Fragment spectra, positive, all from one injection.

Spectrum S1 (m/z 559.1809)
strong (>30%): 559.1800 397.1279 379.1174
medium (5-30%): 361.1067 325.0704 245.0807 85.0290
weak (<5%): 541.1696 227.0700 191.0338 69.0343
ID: C28H31O12+; most likely C28H30O12 as [M+H]+. No structure assigned. Estimated probability 0.98. Collision energy 27.5.
Assigned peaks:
69.0343 C4H5O+
85.0290 C4H5O2+
191.0338 C10H7O4+
245.0807 C14H13O4+
325.0704 C18H13O6+
361.1067 C22H17O5+ (C6H14O7 lost)
379.1174 C22H19O6+ (C6H12O6 lost)
397.1279 C22H21O7+ (C6H10O5 lost)
559.1800 C28H31O12+ precursor

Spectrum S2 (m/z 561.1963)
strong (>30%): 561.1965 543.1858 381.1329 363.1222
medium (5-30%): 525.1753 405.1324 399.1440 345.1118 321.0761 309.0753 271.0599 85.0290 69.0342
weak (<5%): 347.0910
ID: C28H33O12+; most likely C28H32O12 as [M+H]+. No structure assigned. Estimated probability 0.99. Collision energy 27.5.
Assigned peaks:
69.0342 C4H5O+
85.0290 C4H5O2+
271.0599 C15H11O5+
309.0753 C18H13O5+
321.0761 C19H13O5+
363.1222 C22H19O5+ (C6H14O7 lost)
381.1329 C22H21O6+ (C6H12O6 lost)
399.1440 C22H23O7+ (C6H10O5 lost)
525.1753 C28H29O10+ (2 H2O lost)
543.1858 C28H31O11+ (H2O lost)
561.1965 C28H33O12+ precursor

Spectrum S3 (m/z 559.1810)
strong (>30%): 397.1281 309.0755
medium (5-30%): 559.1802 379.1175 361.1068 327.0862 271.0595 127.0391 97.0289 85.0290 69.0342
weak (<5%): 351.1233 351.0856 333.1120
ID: C28H31O12+; most likely C28H30O12 as [M+H]+. No structure assigned. Estimated probability 0.84. Collision energy 27.5.
Assigned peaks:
69.0342 C4H5O+
85.0290 C4H5O2+
97.0289 C5H5O2+
127.0391 C6H7O3+
271.0595 C15H11O5+
309.0755 C18H13O5+
327.0862 C18H15O6+
333.1120 C21H17O4+
351.0856 C20H15O6+
361.1068 C22H17O5+ (C6H14O7 lost)
379.1175 C22H19O6+ (C6H12O6 lost)
397.1281 C22H21O7+ (C6H10O5 lost)
559.1802 C28H31O12+ precursor

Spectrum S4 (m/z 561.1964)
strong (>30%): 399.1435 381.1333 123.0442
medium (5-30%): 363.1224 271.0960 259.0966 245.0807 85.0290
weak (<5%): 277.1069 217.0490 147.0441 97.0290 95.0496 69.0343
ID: C28H33O12+; most likely C28H32O12 as [M+H]+. No structure assigned. Estimated probability 0.95. Collision energy 27.5.
Assigned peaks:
69.0343 C4H5O+
85.0290 C4H5O2+
123.0442 C7H7O2+
245.0807 C14H13O4+
259.0966 C15H15O4+
271.0960 C16H15O4+
277.1069 C15H17O5+
363.1224 C22H19O5+ (C6H14O7 lost)
381.1333 C22H21O6+ (C6H12O6 lost)
399.1435 C22H23O7+ (C6H10O5 lost)

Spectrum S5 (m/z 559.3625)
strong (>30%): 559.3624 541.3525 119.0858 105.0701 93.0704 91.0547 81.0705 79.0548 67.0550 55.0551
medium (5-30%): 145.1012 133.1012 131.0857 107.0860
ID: The ion is C33H51O7+. Estimated probability 0.95. Collision energy 27.5.
Assigned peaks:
55.0551 C4H7+
67.0550 C5H7+
79.0548 C6H7+
81.0705 C6H9+
91.0547 C7H7+
93.0704 C7H9+
105.0701 C8H9+
107.0860 C8H11+
119.0858 C9H11+
131.0857 C10H11+
133.1012 C10H13+
145.1012 C11H13+
541.3525 C33H49O6+ (H2O lost)
559.3624 C33H51O7+ precursor

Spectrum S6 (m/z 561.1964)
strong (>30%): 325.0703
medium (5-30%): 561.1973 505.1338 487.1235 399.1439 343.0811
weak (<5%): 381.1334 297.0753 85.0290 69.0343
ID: The ion is C28H33O12+. Likely class: Isoflavonoids. Estimated probability 1.00. Collision energy 27.5.
Assigned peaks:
85.0290 C4H5O2+
297.0753 C17H13O5+
325.0703 C18H13O6+
343.0811 C18H15O7+
381.1334 C22H21O6+ (C6H12O6 lost)
399.1439 C22H23O7+ (C6H10O5 lost)
487.1235 C24H23O11+ (C4H10O lost)
505.1338 C24H25O12+ (C4H8 lost)
561.1973 C28H33O12+ precursor

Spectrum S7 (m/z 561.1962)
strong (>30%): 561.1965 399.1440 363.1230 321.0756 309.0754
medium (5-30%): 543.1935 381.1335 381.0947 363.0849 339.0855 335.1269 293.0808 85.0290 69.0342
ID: C28H33O12+; most likely C28H32O12 as [M+H]+. No structure assigned. Estimated probability 0.97. Collision energy 27.5.
Assigned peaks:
69.0342 C4H5O+
85.0290 C4H5O2+
293.0808 C18H13O4+
309.0754 C18H13O5+
321.0756 C19H13O5+
335.1269 C21H19O4+
339.0855 C19H15O6+
363.1230 C22H19O5+ (C6H14O7 lost)
381.1335 C22H21O6+ (C6H12O6 lost)
399.1440 C22H23O7+ (C6H10O5 lost)
561.1965 C28H33O12+ precursor

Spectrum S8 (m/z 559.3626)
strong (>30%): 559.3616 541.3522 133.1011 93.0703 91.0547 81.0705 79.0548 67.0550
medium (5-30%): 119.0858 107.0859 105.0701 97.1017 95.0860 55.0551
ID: The ion is C33H51O7+. Estimated probability 0.95. Collision energy 27.5.
Assigned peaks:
55.0551 C4H7+
67.0550 C5H7+
79.0548 C6H7+
81.0705 C6H9+
91.0547 C7H7+
93.0703 C7H9+
95.0860 C7H11+
97.1017 C7H13+
105.0701 C8H9+
107.0859 C8H11+
119.0858 C9H11+
133.1011 C10H13+
541.3522 C33H49O6+ (H2O lost)
559.3616 C33H51O7+ precursor

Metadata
Study organism: Ormosia hosiei
MS platform: Q Exactive
Data set: Reference metabolome of Ormosia hosiei, several tissues, redundant spectra removed
